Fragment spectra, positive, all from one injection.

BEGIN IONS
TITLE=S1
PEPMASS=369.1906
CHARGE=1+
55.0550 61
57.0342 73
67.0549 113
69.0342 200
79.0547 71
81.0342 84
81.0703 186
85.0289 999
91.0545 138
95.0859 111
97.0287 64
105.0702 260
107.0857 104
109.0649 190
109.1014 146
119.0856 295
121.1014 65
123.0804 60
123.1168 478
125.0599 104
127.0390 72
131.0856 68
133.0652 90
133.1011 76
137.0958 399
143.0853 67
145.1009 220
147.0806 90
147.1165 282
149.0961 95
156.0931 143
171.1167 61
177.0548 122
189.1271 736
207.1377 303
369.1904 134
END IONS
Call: Ion formula C19H29O7+; adduct and structure open. Confidence 1.00. Energy setting: 27.5.
Peak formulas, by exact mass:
369.1904: C19H29O7+ precursor
207.1377: C13H19O2+
189.1271: C13H17O+
177.0548: C10H9O3+
171.1167: C13H15+
156.0931: C12H12+•
149.0961: C10H13O+
147.1165: C11H15+
147.0806: C10H11O+
145.1009: C11H13+
143.0853: C11H11+
137.0958: C9H13O+
133.1011: C10H13+
133.0652: C9H9O+
131.0856: C10H11+
127.0390: C6H7O3+
125.0599: C7H9O2+
123.1168: C9H15+
123.0804: C8H11O+
121.1014: C9H13+
119.0856: C9H11+
109.1014: C8H13+
109.0649: C7H9O+
107.0857: C8H11+
105.0702: C8H9+
97.0287: C5H5O2+
95.0859: C7H11+
91.0545: C7H7+
85.0289: C4H5O2+
81.0703: C6H9+
81.0342: C5H5O+
79.0547: C6H7+
69.0342: C4H5O+
67.0549: C5H7+
57.0342: C3H5O+
55.0550: C4H7+

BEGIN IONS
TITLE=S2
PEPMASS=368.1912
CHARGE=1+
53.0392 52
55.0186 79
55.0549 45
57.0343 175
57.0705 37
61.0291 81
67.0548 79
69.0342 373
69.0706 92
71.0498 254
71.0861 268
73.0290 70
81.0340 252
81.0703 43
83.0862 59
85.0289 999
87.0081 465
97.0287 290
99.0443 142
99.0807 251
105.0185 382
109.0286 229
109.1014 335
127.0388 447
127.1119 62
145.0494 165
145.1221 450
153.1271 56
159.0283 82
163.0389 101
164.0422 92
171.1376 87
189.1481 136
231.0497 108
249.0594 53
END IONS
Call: C15H30NO9+; most likely C15H26O9 as [M+NH4]+. No structure assigned. Likely class: Fatty Acyls. Confidence 0.94. Energy setting: 27.5.
Peak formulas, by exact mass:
189.1481: C10H21O3+
171.1376: C10H19O2+
163.0389: C9H7O3+
159.0283: C6H7O5+
153.1271: C10H17O+
145.1221: C8H17O2+
145.0494: C6H9O4+
127.1119: C8H15O+
127.0388: C6H7O3+
109.1014: C8H13+
109.0286: C6H5O2+
105.0185: C3H5O4+
99.0807: C6H11O+
99.0443: C5H7O2+
97.0287: C5H5O2+
87.0081: C3H3O3+
85.0289: C4H5O2+
83.0862: C6H11+
81.0703: C6H9+
81.0340: C5H5O+
73.0290: C3H5O2+
71.0861: C5H11+
71.0498: C4H7O+
69.0706: C5H9+
69.0342: C4H5O+
67.0548: C5H7+
61.0291: C2H5O2+
57.0343: C3H5O+
55.0549: C4H7+
55.0186: C3H3O+
53.0392: C4H5+
Ranked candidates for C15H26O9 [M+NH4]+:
CCCCCCOC1OC(COC(=O)CC(=O)O)C(O)C(O)C1O (in silico): 0.18
other: 0.82

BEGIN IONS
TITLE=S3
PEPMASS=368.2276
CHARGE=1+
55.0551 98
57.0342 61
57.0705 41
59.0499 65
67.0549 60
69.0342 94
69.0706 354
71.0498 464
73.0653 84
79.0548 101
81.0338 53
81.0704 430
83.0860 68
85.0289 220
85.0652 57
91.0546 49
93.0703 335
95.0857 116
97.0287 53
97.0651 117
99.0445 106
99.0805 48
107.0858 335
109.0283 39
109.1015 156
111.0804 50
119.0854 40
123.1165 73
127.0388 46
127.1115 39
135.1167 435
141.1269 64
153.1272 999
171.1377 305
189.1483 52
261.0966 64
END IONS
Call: Level 3: related to the [M+NH4]+ ion of 2-[(2E)-4-hydroxy-3,7-dimethylocta-2,6-dienoxy]-6-(hydroxymethyl)oxane-3,4,5-triol, CC(C)=CCC(O)C(C)=CCOC1OC(CO)C(O)C(O)C1O, with +H2O (+18.0106 Da). That gives C16H34NO8+. The formula is firmer than the structure. Energy setting: 27.5.
Peak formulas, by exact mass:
171.1377: C10H19O2+
153.1272: C10H17O+
141.1269: C9H17O+
135.1167: C10H15+
127.1115: C8H15O+
127.0388: C6H7O3+
123.1165: C9H15+
119.0854: C9H11+
111.0804: C7H11O+
109.1015: C8H13+
109.0283: C6H5O2+
107.0858: C8H11+
99.0805: C6H11O+
99.0445: C5H7O2+
97.0651: C6H9O+
97.0287: C5H5O2+
95.0857: C7H11+
93.0703: C7H9+
91.0546: C7H7+
85.0652: C5H9O+
85.0289: C4H5O2+
81.0704: C6H9+
81.0338: C5H5O+
79.0548: C6H7+
73.0653: C4H9O+
71.0498: C4H7O+
69.0706: C5H9+
69.0342: C4H5O+
67.0549: C5H7+
59.0499: C3H7O+
57.0342: C3H5O+
55.0551: C4H7+

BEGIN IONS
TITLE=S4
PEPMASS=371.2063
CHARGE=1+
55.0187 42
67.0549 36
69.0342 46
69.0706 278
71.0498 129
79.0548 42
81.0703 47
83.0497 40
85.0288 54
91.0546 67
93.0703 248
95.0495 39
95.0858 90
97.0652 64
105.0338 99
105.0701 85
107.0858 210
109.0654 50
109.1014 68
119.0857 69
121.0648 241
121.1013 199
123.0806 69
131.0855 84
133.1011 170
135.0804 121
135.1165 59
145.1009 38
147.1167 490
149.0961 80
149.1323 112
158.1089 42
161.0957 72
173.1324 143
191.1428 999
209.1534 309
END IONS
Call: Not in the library, but it fragments like Megastigm-5-en-4-one 9-glucoside (CC1=C(CCC(C)OC2OC(CO)C(O)C(O)C2O)C(C)(C)CCC1=O) offset by -2.0157 = -H2. Ion C19H31O7+, neutral C19H30O7. The formula is firmer than the structure. Energy setting: 27.5.
Peak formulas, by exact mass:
209.1534: C13H21O2+
191.1428: C13H19O+
173.1324: C13H17+
161.0957: C11H13O+
149.1323: C11H17+
149.0961: C10H13O+
147.1167: C11H15+
145.1009: C11H13+
135.1165: C10H15+
135.0804: C9H11O+
133.1011: C10H13+
131.0855: C10H11+
123.0806: C8H11O+
121.1013: C9H13+
121.0648: C8H9O+
119.0857: C9H11+
109.1014: C8H13+
109.0654: C7H9O+
107.0858: C8H11+
105.0701: C8H9+
105.0338: C7H5O+
97.0652: C6H9O+
95.0858: C7H11+
95.0495: C6H7O+
93.0703: C7H9+
91.0546: C7H7+
85.0288: C4H5O2+
83.0497: C5H7O+
81.0703: C6H9+
79.0548: C6H7+
71.0498: C4H7O+
69.0706: C5H9+
69.0342: C4H5O+
67.0549: C5H7+
55.0187: C3H3O+

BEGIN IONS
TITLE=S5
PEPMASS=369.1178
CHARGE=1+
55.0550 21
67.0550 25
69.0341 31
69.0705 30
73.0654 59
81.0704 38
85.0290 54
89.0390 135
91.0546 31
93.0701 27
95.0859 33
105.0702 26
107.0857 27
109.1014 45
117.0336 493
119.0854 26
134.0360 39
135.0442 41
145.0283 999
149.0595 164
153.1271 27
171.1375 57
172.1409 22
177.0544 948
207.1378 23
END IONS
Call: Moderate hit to 3-O-Feruloylquinic acid, COc1cc(C=CC(=O)OC2CC(O)(C(=O)O)CC(O)C2O)ccc1O; C17H20O9 as [M+H]+. The formula is firmer than the structure. Alternative with the same formula: 4-Feruloylquinic acid (COc1cc(C=CC(=O)OC2C(O)CC(O)(C(=O)O)CC2O)ccc1O). Belongs to Organic oxygen compounds > Organooxygen compounds. Energy setting: 27.5.
Peak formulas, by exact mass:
177.0544: C10H9O3+
149.0595: C9H9O2+
145.0283: C9H5O2+
135.0442: C8H7O2+
117.0336: C8H5O+
91.0546: C7H7+
89.0390: C7H5+

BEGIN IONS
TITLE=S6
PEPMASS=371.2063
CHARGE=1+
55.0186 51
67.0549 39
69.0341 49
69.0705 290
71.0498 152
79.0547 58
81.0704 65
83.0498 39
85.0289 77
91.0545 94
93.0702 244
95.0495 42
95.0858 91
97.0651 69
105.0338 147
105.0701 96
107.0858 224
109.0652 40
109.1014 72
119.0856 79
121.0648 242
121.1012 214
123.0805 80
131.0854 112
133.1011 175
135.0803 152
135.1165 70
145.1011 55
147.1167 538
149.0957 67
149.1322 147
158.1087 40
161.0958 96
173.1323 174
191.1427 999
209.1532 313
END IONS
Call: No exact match. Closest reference: 2-Cyclohexen-1-one, 3-[3-(beta-D-glucopyranosyloxy)butyl]-2,4,4-trimethyl-, CC(CC=C1C(C)C(=O)CCC1(C)C)OC1OC(CO)C(O)C(O)C1O ([M+H]+ 373.2221), shifted by -2.0157 (-H2). That gives C19H30O7 ([M+H]+). The scaffold is a hypothesis. Energy setting: 27.5.
Peak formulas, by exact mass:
209.1532: C13H21O2+
191.1427: C13H19O+
173.1323: C13H17+
161.0958: C11H13O+
149.1322: C11H17+
149.0957: C10H13O+
147.1167: C11H15+
145.1011: C11H13+
135.1165: C10H15+
135.0803: C9H11O+
133.1011: C10H13+
131.0854: C10H11+
123.0805: C8H11O+
121.1012: C9H13+
121.0648: C8H9O+
119.0856: C9H11+
109.1014: C8H13+
109.0652: C7H9O+
107.0858: C8H11+
105.0701: C8H9+
105.0338: C7H5O+
97.0651: C6H9O+
95.0858: C7H11+
95.0495: C6H7O+
93.0702: C7H9+
91.0545: C7H7+
85.0289: C4H5O2+
83.0498: C5H7O+
81.0704: C6H9+
79.0547: C6H7+
71.0498: C4H7O+
69.0705: C5H9+
69.0341: C4H5O+
67.0549: C5H7+
55.0186: C3H3O+

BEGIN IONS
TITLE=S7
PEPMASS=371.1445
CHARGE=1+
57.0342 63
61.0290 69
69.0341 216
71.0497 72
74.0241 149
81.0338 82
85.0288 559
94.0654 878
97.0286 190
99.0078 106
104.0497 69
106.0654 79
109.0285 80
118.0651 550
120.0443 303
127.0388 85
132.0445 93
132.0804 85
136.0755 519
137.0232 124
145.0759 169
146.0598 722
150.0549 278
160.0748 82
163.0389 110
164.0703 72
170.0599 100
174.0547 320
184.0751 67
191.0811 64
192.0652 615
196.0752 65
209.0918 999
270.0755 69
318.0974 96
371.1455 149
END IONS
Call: C16H23N2O8+; most likely C16H22N2O8 as [M+H]+. No structure assigned. Likely class: Organooxygen compounds. Confidence 0.98. Energy setting: 27.5.
Peak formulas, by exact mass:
371.1455: C16H23N2O8+ precursor
318.0974: C16H16NO6+ (2 H2O + NH3 lost)
270.0755: C15H12NO4+
209.0918: C10H13N2O3+
196.0752: C13H10NO+
192.0652: C10H10NO3+
191.0811: C10H11N2O2+
184.0751: C12H10NO+
174.0547: C10H8NO2+
170.0599: C11H8NO+
164.0703: C9H10NO2+
163.0389: C9H7O3+
150.0549: C8H8NO2+
146.0598: C9H8NO+
145.0759: C9H9N2+
137.0232: C7H5O3+
136.0755: C8H10NO+
132.0804: C9H10N+
132.0445: C8H6NO+
127.0388: C6H7O3+
120.0443: C7H6NO+
118.0651: C8H8N+
109.0285: C6H5O2+
106.0654: C7H8N+
104.0497: C7H6N+
99.0078: C4H3O3+
97.0286: C5H5O2+
94.0654: C6H8N+
85.0288: C4H5O2+
81.0338: C5H5O+
74.0241: C2H4NO2+
71.0497: C4H7O+
69.0341: C4H5O+
61.0290: C2H5O2+
57.0342: C3H5O+
Ranked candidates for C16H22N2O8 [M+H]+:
NC(CC(=O)c1ccccc1NC1OC(CO)C(O)C(O)C1O)C(=O)O: 0.45
other: 0.55

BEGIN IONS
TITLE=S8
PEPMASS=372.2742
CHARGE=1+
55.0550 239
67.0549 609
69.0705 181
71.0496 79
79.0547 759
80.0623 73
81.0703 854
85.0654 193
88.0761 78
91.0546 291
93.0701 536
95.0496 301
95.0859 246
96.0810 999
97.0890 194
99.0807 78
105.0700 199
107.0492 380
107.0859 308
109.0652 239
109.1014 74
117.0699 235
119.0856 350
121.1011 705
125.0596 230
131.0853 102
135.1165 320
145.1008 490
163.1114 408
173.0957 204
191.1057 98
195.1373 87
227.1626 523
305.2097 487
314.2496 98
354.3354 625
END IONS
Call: Ion formula C20H38NO5+; adduct and structure open. Confidence 1.00. Energy setting: 27.5.
Peak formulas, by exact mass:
195.1373: C12H19O2+
173.0957: C12H13O+
163.1114: C11H15O+
145.1008: C11H13+
135.1165: C10H15+
131.0853: C10H11+
125.0596: C7H9O2+
121.1011: C9H13+
119.0856: C9H11+
117.0699: C9H9+
109.1014: C8H13+
109.0652: C7H9O+
107.0859: C8H11+
107.0492: C7H7O+
105.0700: C8H9+
99.0807: C6H11O+
95.0859: C7H11+
95.0496: C6H7O+
93.0701: C7H9+
91.0546: C7H7+
85.0654: C5H9O+
81.0703: C6H9+
79.0547: C6H7+
71.0496: C4H7O+
69.0705: C5H9+
67.0549: C5H7+
55.0550: C4H7+

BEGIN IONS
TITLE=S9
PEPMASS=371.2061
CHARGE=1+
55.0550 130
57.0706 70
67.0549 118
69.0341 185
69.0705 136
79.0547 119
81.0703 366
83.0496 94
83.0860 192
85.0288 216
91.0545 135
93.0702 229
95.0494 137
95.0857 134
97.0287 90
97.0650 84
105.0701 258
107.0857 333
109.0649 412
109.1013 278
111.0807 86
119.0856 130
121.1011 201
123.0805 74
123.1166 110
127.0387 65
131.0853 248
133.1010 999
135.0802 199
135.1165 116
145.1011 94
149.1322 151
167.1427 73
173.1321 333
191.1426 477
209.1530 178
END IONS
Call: Ion formula C19H31O7+; adduct and structure open. Confidence 1.00. Energy setting: 27.5.
Peak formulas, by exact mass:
209.1530: C13H21O2+
191.1426: C13H19O+
173.1321: C13H17+
167.1427: C11H19O+
149.1322: C11H17+
145.1011: C11H13+
135.1165: C10H15+
135.0802: C9H11O+
133.1010: C10H13+
131.0853: C10H11+
127.0387: C6H7O3+
123.1166: C9H15+
123.0805: C8H11O+
121.1011: C9H13+
119.0856: C9H11+
111.0807: C7H11O+
109.1013: C8H13+
109.0649: C7H9O+
107.0857: C8H11+
105.0701: C8H9+
97.0650: C6H9O+
97.0287: C5H5O2+
95.0857: C7H11+
95.0494: C6H7O+
93.0702: C7H9+
91.0545: C7H7+
85.0288: C4H5O2+
83.0860: C6H11+
83.0496: C5H7O+
81.0703: C6H9+
79.0547: C6H7+
69.0705: C5H9+
69.0341: C4H5O+
67.0549: C5H7+
57.0706: C4H9+
55.0550: C4H7+

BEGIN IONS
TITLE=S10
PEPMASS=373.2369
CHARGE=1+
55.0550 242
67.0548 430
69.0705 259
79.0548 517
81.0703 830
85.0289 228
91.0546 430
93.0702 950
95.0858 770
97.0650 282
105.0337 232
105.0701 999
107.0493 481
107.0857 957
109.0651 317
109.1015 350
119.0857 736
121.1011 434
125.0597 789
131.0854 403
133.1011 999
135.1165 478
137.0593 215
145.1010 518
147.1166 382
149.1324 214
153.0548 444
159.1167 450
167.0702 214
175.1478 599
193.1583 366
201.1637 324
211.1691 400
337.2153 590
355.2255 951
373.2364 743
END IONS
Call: Ion formula C23H33O4+; adduct and structure open. Confidence 1.00. Energy setting: 27.5.
Peak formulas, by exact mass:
373.2364: C23H33O4+ precursor
337.2153: C23H29O2+ (2 H2O lost)
211.1691: C13H23O2+
201.1637: C15H21+
193.1583: C13H21O+
175.1478: C13H19+
167.0702: C9H11O3+
159.1167: C12H15+
153.0548: C8H9O3+
149.1324: C11H17+
147.1166: C11H15+
145.1010: C11H13+
137.0593: C8H9O2+
135.1165: C10H15+
133.1011: C10H13+
131.0854: C10H11+
125.0597: C7H9O2+
121.1011: C9H13+
119.0857: C9H11+
109.1015: C8H13+
109.0651: C7H9O+
107.0857: C8H11+
107.0493: C7H7O+
105.0701: C8H9+
105.0337: C7H5O+
97.0650: C6H9O+
95.0858: C7H11+
93.0702: C7H9+
91.0546: C7H7+
85.0289: C4H5O2+
81.0703: C6H9+
79.0548: C6H7+
69.0705: C5H9+
67.0548: C5H7+
55.0550: C4H7+

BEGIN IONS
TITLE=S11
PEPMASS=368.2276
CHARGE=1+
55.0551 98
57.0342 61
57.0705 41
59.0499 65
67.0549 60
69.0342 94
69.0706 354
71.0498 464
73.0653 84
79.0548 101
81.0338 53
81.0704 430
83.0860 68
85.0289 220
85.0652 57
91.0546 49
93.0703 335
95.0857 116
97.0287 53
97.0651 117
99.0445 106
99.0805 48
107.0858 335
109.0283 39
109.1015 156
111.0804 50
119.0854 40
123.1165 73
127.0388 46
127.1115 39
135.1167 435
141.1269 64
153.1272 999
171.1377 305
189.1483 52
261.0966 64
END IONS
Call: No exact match. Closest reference: 2-[(2E)-4-hydroxy-3,7-dimethylocta-2,6-dienoxy]-6-(hydroxymethyl)oxane-3,4,5-triol, CC(C)=CCC(O)C(C)=CCOC1OC(CO)C(O)C(O)C1O ([M+NH4]+ 350.2173), shifted by +18.0106 (+H2O). Ion formula C16H34NO8+. The link is tentative. Energy setting: 27.5.
Peak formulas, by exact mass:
171.1377: C10H19O2+
153.1272: C10H17O+
141.1269: C9H17O+
135.1167: C10H15+
127.1115: C8H15O+
127.0388: C6H7O3+
123.1165: C9H15+
119.0854: C9H11+
111.0804: C7H11O+
109.1015: C8H13+
109.0283: C6H5O2+
107.0858: C8H11+
99.0805: C6H11O+
99.0445: C5H7O2+
97.0651: C6H9O+
97.0287: C5H5O2+
95.0857: C7H11+
93.0703: C7H9+
91.0546: C7H7+
85.0652: C5H9O+
85.0289: C4H5O2+
81.0704: C6H9+
81.0338: C5H5O+
79.0548: C6H7+
73.0653: C4H9O+
71.0498: C4H7O+
69.0706: C5H9+
69.0342: C4H5O+
67.0549: C5H7+
59.0499: C3H7O+
57.0342: C3H5O+
55.0551: C4H7+

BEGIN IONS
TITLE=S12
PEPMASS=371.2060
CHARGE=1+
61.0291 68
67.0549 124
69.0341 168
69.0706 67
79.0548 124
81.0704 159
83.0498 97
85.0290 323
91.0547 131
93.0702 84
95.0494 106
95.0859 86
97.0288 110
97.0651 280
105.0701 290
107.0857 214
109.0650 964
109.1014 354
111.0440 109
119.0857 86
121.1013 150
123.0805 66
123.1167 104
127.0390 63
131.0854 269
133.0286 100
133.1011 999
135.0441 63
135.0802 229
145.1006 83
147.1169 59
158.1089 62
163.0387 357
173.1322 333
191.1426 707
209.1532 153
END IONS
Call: Ion formula C19H31O7+; adduct and structure open. Confidence 1.00. Energy setting: 27.5.
Peak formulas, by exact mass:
209.1532: C13H21O2+
191.1426: C13H19O+
173.1322: C13H17+
163.0387: C9H7O3+
147.1169: C11H15+
145.1006: C11H13+
135.0802: C9H11O+
135.0441: C8H7O2+
133.1011: C10H13+
133.0286: C8H5O2+
131.0854: C10H11+
127.0390: C6H7O3+
123.1167: C9H15+
123.0805: C8H11O+
121.1013: C9H13+
119.0857: C9H11+
111.0440: C6H7O2+
109.1014: C8H13+
109.0650: C7H9O+
107.0857: C8H11+
105.0701: C8H9+
97.0651: C6H9O+
97.0288: C5H5O2+
95.0859: C7H11+
95.0494: C6H7O+
93.0702: C7H9+
91.0547: C7H7+
85.0290: C4H5O2+
83.0498: C5H7O+
81.0704: C6H9+
79.0548: C6H7+
69.0706: C5H9+
69.0341: C4H5O+
67.0549: C5H7+
61.0291: C2H5O2+

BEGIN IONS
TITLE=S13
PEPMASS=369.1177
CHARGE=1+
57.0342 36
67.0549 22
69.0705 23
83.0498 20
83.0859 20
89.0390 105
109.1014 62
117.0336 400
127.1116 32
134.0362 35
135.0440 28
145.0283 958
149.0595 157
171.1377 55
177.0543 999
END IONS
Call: Neutral formula C17H20O9 ([M+H]+); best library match 4-Feruloylquinic acid, SMILES COc1cc(C=CC(=O)OC2C(O)CC(O)(C(=O)O)CC2O)ccc1O. The isomer 3-O-Feruloylquinic acid (COc1cc(C=CC(=O)OC2CC(O)(C(=O)O)CC(O)C2O)ccc1O) fits about as well. (Organooxygen compounds). Energy setting: 27.5.
Peak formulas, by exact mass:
177.0543: C10H9O3+
149.0595: C9H9O2+
145.0283: C9H5O2+
135.0440: C8H7O2+
117.0336: C8H5O+
89.0390: C7H5+

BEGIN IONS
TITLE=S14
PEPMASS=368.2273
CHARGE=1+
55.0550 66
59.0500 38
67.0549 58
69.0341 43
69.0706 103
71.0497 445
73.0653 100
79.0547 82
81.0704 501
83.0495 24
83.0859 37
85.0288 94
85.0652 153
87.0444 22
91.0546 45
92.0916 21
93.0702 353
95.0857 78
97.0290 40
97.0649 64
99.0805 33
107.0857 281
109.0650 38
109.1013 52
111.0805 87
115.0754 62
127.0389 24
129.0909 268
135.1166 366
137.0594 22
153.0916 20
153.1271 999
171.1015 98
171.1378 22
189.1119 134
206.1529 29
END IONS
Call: Ion formula C16H34NO8+; adduct and structure open. Confidence 1.00. Energy setting: 27.5.
Peak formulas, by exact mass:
189.1119: C9H17O4+
171.1015: C9H15O3+
153.1271: C10H17O+
135.1166: C10H15+
129.0909: C7H13O2+
115.0754: C6H11O2+
111.0805: C7H11O+
109.1013: C8H13+
107.0857: C8H11+
97.0649: C6H9O+
97.0290: C5H5O2+
95.0857: C7H11+
93.0702: C7H9+
91.0546: C7H7+
85.0652: C5H9O+
85.0288: C4H5O2+
81.0704: C6H9+
79.0547: C6H7+
73.0653: C4H9O+
71.0497: C4H7O+
69.0706: C5H9+
69.0341: C4H5O+
67.0549: C5H7+
55.0550: C4H7+

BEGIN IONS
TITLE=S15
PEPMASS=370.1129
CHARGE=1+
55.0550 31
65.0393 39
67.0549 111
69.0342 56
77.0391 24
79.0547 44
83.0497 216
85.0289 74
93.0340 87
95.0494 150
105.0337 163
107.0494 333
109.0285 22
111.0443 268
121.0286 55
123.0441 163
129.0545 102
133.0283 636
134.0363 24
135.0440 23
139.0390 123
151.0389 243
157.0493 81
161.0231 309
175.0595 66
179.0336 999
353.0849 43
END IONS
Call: Ion formula C16H20NO9+; adduct and structure open. Confidence 1.00. Energy setting: 27.5.
Peak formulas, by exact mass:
179.0336: C9H7O4+
175.0595: C7H11O5+
161.0231: C9H5O3+
157.0493: C7H9O4+
151.0389: C8H7O3+
139.0390: C7H7O3+
133.0283: C8H5O2+
129.0545: C6H9O3+
123.0441: C7H7O2+
121.0286: C7H5O2+
111.0443: C6H7O2+
107.0494: C7H7O+
105.0337: C7H5O+
95.0494: C6H7O+
93.0340: C6H5O+
85.0289: C4H5O2+
83.0497: C5H7O+
79.0547: C6H7+
69.0342: C4H5O+
67.0549: C5H7+

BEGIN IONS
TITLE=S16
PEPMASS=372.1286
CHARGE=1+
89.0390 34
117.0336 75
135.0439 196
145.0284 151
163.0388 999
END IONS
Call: C16H22NO9+; most likely C16H18O9 as [M+NH4]+. No structure assigned. Likely class: Cinnamic acids and derivatives. Confidence 1.00. Energy setting: 27.5.
Peak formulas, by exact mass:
163.0388: C9H7O3+
145.0284: C9H5O2+
135.0439: C8H7O2+
117.0336: C8H5O+
Ranked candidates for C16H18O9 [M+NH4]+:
Chlorogenic Acid, O=C(C=Cc1ccc(O)c(O)c1)OC1CC(O)(C(=O)O)CC(O)C1O: 0.10
other: 0.90

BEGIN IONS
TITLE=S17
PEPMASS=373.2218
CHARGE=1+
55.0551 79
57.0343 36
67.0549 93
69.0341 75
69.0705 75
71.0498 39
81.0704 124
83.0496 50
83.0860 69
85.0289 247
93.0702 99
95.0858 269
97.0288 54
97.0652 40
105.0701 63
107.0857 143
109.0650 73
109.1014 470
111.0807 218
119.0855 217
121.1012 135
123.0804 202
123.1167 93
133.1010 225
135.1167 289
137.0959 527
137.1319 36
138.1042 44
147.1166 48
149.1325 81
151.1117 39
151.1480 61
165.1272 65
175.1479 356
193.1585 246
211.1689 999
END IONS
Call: C19H33O7+; most likely C19H32O7 as [M+H]+. No structure assigned. Likely class: Fatty Acyls. Confidence 0.98. Energy setting: 27.5.
Peak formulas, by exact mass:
211.1689: C13H23O2+
193.1585: C13H21O+
175.1479: C13H19+
165.1272: C11H17O+
151.1480: C11H19+
149.1325: C11H17+
147.1166: C11H15+
137.0959: C9H13O+
135.1167: C10H15+
133.1010: C10H13+
123.1167: C9H15+
123.0804: C8H11O+
121.1012: C9H13+
119.0855: C9H11+
111.0807: C7H11O+
109.1014: C8H13+
109.0650: C7H9O+
107.0857: C8H11+
105.0701: C8H9+
97.0652: C6H9O+
97.0288: C5H5O2+
95.0858: C7H11+
93.0702: C7H9+
85.0289: C4H5O2+
83.0860: C6H11+
83.0496: C5H7O+
81.0704: C6H9+
69.0705: C5H9+
69.0341: C4H5O+
67.0549: C5H7+
55.0551: C4H7+

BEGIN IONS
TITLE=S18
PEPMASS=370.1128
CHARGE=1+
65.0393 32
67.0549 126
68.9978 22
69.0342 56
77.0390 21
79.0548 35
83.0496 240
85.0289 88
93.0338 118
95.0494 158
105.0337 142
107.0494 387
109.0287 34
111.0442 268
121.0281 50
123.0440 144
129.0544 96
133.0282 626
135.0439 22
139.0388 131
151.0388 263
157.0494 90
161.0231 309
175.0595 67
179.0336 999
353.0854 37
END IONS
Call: Ion formula C16H20NO9+; adduct and structure open. Confidence 1.00. Energy setting: 27.5.
Peak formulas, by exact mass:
179.0336: C9H7O4+
175.0595: C7H11O5+
161.0231: C9H5O3+
157.0494: C7H9O4+
151.0388: C8H7O3+
139.0388: C7H7O3+
133.0282: C8H5O2+
129.0544: C6H9O3+
123.0440: C7H7O2+
121.0281: C7H5O2+
111.0442: C6H7O2+
107.0494: C7H7O+
105.0337: C7H5O+
95.0494: C6H7O+
93.0338: C6H5O+
85.0289: C4H5O2+
83.0496: C5H7O+
69.0342: C4H5O+
67.0549: C5H7+

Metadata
Species named by the depositors: Prunus persica
Mass spectrometer: Q Exactive
Project: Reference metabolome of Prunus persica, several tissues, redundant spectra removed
